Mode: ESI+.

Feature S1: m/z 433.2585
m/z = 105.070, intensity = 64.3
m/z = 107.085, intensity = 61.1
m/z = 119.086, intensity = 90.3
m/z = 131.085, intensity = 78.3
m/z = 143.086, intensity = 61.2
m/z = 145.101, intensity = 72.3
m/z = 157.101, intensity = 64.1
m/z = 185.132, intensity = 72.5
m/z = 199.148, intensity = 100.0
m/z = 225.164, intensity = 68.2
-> The ion is C25H37O6+. Observed at 5.0 min.
Fragment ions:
  225.164 = C17H21+
  199.148 = C15H19+
  185.132 = C14H17+
  157.101 = C12H13+
  145.101 = C11H13+
  143.086 = C11H11+
  131.085 = C10H11+
  119.086 = C9H11+
  107.085 = C8H11+
  105.070 = C8H9+

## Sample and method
Organism or sample type: Streptomyces sp.
Mass spectrometer: Q Exactive
This injection: medium: ISP-2 agar; material: culture extract; extract: methanol; time: 14 days; method: C18 reversed phase, positive mode DDA, Q Exactive
Title: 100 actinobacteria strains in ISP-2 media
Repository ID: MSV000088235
